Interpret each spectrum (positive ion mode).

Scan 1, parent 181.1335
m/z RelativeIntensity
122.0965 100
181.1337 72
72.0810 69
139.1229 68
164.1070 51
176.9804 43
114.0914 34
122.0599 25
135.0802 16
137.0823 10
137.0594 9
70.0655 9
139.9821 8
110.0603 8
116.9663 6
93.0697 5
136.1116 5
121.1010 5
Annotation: Likely formula C10H16N2O ([M+H]+, ion C10H17N2O+). Elutes at 1.9 min.
Peak assignments: 70.0655: C4H8N+; 72.0810: C4H10N+; 93.0697: C7H9+ loss of C3H8N2O; 110.0603: C6H8NO+ loss of C4H9N; 114.0914: C6H12NO+ loss of C4H5N; 121.1010: C9H13+ loss of CH4N2O; 122.0599: C7H8NO+ loss of C3H9N; 122.0965: C8H12N+ loss of C2H5NO; 135.0802: C9H11O+ loss of CH6N2; 136.1116: C9H14N+ loss of CH3NO; 139.1229: C8H15N2+ loss of C2H2O; 164.1070: C10H14NO+ loss of NH3; 181.1337: C10H17N2O+ precursor

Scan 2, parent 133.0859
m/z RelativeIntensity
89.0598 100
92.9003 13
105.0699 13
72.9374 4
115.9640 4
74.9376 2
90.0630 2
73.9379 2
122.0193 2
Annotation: Likely formula C6H12O3 ([M+H]+, ion C6H13O3+). Elutes at 1.9 min.
Ranked candidates for C6H12O3 [M+H]+: Paraldehyde, CC1OC(C)OC(C)O1 34%; 9-Crown-3, C1COCCOCCO1 19%; not listed 47%
Peak assignments: 89.0598: C4H9O2+ loss of C2H4O

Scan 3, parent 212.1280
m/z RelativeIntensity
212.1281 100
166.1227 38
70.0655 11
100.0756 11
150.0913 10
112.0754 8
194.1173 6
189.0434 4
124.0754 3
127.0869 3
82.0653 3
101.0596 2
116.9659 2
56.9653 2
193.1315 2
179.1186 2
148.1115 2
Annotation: Likely formula C11H17NO3 ([M+H]+, ion C11H18NO3+). Elutes at 2.0 min.
Ranked candidates for C11H17NO3 [M+H]+: C#CCCCC(=O)NC(C(=O)O)C(C)C (in silico) 12%; C#CCCCC(=O)NCCCCC(=O)O (in silico) 6%; not listed 82%
Peak assignments: 70.0655: C4H8N+; 82.0653: C5H8N+; 100.0756: C5H10NO+; 101.0596: C5H9O2+; 112.0754: C6H10NO+; 124.0754: C7H10NO+ loss of C4H8O2; 148.1115: C10H14N+ loss of CH2O2 + H2O; 150.0913: C9H12NO+ loss of C2H6O2; 166.1227: C10H16NO+ loss of CH2O2; 194.1173: C11H16NO2+ loss of H2O; 212.1281: C11H18NO3+ precursor

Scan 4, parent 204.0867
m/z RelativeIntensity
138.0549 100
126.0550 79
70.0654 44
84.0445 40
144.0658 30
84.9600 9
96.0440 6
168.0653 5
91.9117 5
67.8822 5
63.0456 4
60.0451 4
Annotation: Ion formula C8H14NO5+; adduct and structure open. Likely class: Organooxygen compounds. Elutes at 2.2 min.
Peak assignments: 70.0654: C4H8N+; 84.0445: C4H6NO+; 96.0440: C5H6NO+; 126.0550: C6H8NO2+ loss of C2H6O3; 138.0549: C7H8NO2+ loss of CH6O3; 144.0658: C6H10NO3+ loss of C2H4O2; 168.0653: C8H10NO3+ loss of 2 H2O

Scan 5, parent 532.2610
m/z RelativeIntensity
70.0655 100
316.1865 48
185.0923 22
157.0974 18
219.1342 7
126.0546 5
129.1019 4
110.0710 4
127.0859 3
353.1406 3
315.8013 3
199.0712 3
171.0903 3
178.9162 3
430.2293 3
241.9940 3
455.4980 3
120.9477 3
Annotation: Likely formula C22H37N5O10 ([M+H]+, ion C22H38N5O10+). Likely class: Polypeptides. Elutes at 2.2 min.
Peak assignments: 70.0655: C4H8N+; 126.0546: C6H8NO2+; 129.1019: C6H13N2O+; 157.0974: C7H13N2O2+; 185.0923: C8H13N2O3+; 219.1342: C9H19N2O4+; 316.1865: C14H26N3O5+

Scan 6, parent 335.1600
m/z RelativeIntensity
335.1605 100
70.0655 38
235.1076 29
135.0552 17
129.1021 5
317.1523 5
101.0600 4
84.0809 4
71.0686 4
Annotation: Ion formula probably C17H23N2O5+. Elutes at 2.2 min.
Peak assignments: 70.0655: C4H8N+; 84.0809: C5H10N+; 101.0600: C5H9O2+; 129.1021: C6H13N2O+; 135.0552: C7H7N2O+; 235.1076: C12H15N2O3+; 335.1605: C17H23N2O5+ precursor

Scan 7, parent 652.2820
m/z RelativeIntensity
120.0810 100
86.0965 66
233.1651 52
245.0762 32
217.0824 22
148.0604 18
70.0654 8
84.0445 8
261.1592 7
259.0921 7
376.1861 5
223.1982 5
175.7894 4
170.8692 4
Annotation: Likely formula C29H41N5O12 ([M+H]+, ion C29H42N5O12+). Likely class: Polypeptides. Elutes at 2.3 min.
Ranked candidates for C29H41N5O12 [M+H]+: CCC(C)C(NC(=O)C(N)Cc1ccccc1)C(=O)NC(CC(=O)O)C(=O)NC(CCC(=O)O)C(=O)NC(CCC(=O)O)C(=O)O (in silico) 15%; CC(C)CC(NC(=O)C(N)Cc1ccccc1)C(=O)NC(CC(=O)O)C(=O)NC(CCC(=O)O)C(=O)NC(CCC(=O)O)C(=O)O (in silico) 6%; not listed 79%
Peak assignments: 70.0654: C4H8N+; 84.0445: C4H6NO+; 86.0965: C5H12N+; 120.0810: C8H10N+; 148.0604: C5H10NO4+; 217.0824: C8H13N2O5+; 233.1651: C14H21N2O+; 245.0762: C9H13N2O6+; 259.0921: C10H15N2O6+; 261.1592: C15H21N2O2+; 376.1861: C19H26N3O5+

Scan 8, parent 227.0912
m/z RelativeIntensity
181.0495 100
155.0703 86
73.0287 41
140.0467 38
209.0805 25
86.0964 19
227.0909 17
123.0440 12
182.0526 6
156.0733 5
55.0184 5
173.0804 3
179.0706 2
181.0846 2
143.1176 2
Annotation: Level 4: C11H14O5 | [M+H]+. Elutes at 2.4 min.
Peak assignments: 55.0184: C3H3O+; 73.0287: C3H5O2+; 123.0440: C7H7O2+; 140.0467: C7H8O3+•; 155.0703: C8H11O3+ loss of C3H4O2; 181.0495: C9H9O4+ loss of C2H6O; 209.0805: C11H13O4+ loss of H2O; 227.0909: C11H15O5+ precursor

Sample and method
Source: Homo sapiens
Instrument: Q Exactive
Extract: 80% methanol
Time: 19:00 h
Material: saliva
Dataset: SEED - Saliva Dataset
